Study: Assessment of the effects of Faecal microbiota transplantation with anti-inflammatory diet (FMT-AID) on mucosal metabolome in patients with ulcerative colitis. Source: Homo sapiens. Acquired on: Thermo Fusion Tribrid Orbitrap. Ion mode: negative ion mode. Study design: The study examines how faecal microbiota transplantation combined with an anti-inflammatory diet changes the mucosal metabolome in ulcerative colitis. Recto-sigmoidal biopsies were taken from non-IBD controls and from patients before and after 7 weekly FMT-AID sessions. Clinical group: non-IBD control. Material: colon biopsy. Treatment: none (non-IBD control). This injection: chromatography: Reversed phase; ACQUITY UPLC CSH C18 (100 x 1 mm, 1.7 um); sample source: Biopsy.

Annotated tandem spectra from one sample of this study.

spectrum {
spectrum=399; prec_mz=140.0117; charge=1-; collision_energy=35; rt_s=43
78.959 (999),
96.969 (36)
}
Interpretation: The ion is C2H7NO4P-. May be an in-source fragment.

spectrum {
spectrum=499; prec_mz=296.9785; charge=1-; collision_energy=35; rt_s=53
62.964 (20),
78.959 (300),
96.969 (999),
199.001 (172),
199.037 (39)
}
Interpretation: Fragments: 199.001 C4H8O7P-, 96.969 H2O4P-, 78.959 O3P-. C4H11O11P2-; most likely C4H12O11P2 as [M-H]-. No structure assigned.
Chance of each structure for C4H12O11P2 [M-H]-: O=P(O)(O)OCC(O)C(O)C(O)OP(=O)(O)O (in silico) 14% | O=P(O)(O)OP(=O)(O)OC(O)C(O)C(O)CO 11% | O=P(O)(O)OCC(O)C(COP(=O)(O)O)OO (in silico) 3% | other 72%

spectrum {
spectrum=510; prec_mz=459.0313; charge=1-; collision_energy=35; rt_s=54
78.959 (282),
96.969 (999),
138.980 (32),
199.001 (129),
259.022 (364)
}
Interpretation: Assigned ions: 259.022 C6H12O9P-, 96.969 H2O4P-, 78.959 O3P-. The ion is C10H21O16P2-.

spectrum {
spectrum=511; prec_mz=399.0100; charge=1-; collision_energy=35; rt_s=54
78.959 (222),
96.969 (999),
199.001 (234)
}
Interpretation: Fragments: 199.001 C4H8O7P-, 96.969 H2O4P-. The ion is C8H17O14P2-.

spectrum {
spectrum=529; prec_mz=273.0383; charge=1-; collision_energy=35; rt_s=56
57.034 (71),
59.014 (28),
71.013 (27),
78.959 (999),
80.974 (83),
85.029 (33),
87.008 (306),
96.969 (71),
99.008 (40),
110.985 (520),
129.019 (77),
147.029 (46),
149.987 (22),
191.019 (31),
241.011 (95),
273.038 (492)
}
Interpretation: C7H14O9P-; most likely C7H15O9P as [M-H]-. No structure assigned.
Chance of each structure for C7H15O9P [M-H]-: COP(=O)(O)OC1C(O)C(O)C(O)C(O)C1O 41% | COP(=O)(O)OCC1OC(O)C(O)C(O)C1O 12% | COP(=O)(O)OC1OC(CO)C(O)C(O)C1O 7% | COC1OC(COP(=O)(O)O)C(O)C(O)C1O 4% | other 36%

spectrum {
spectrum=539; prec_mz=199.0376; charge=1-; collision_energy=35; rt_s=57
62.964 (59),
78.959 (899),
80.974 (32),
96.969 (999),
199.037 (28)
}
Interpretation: Assigned ions: 96.969 H2O4P-, 78.959 O3P-. C5H12O6P-; most likely C5H13O6P as [M-H]-. No structure assigned.
Chance of each structure for C5H13O6P [M-H]-: [(2R,3S)-2,3,4-trihydroxypentyl] dihydrogen phosphite, CC(O)C(O)C(O)COP(O)O 9% | OCC(CO)(CO)COP(O)O 4% | other 87%

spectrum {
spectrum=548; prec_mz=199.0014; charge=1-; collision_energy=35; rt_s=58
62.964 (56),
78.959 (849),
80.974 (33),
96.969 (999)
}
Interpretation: Fragment formulas: 96.969 H2O4P-, 78.959 O3P-. The ion is C4H8O7P-.

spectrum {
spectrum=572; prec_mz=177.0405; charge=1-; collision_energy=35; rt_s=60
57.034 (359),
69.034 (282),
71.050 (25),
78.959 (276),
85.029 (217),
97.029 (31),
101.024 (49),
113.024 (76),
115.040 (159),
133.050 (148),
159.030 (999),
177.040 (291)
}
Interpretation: Main product ions: 159.030 C6H7O5-, 133.050 C5H9O4-, 115.040 C5H7O3-, 85.029 C4H5O2-, 69.034 C4H5O-, 57.034 C3H5O-. The ion is C6H9O6-.

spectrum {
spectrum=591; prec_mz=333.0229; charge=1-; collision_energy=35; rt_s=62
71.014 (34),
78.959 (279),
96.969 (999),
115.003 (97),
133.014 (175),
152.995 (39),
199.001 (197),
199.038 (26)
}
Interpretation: C8H14O12P-; most likely C8H15O12P as [M-H]-. No structure assigned.

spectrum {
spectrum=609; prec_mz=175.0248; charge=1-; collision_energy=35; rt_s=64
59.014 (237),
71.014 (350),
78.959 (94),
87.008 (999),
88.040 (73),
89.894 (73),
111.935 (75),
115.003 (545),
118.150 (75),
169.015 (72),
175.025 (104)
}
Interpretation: Fragments: 115.003 C4H3O4-, 87.008 C3H3O3-. The ion is C6H7O6-. Class: Dihydrofurans.

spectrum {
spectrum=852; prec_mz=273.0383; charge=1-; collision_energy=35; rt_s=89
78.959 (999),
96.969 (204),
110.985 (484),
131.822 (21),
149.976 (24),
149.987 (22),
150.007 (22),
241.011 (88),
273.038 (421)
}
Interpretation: C7H14O9P-; most likely C7H15O9P as [M-H]-. No structure assigned.
Chance of each structure for C7H15O9P [M-H]-: COP(=O)(O)OC1C(O)C(O)C(O)C(O)C1O 47% | COP(=O)(O)OC1OC(CO)C(O)C(O)C1O 13% | COP(=O)(O)OCC1OC(O)C(O)C(O)C1O 4% | other 36%

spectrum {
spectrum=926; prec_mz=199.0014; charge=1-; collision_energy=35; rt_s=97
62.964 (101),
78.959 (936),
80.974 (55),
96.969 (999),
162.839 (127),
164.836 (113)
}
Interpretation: The ion is C4H8O7P-.
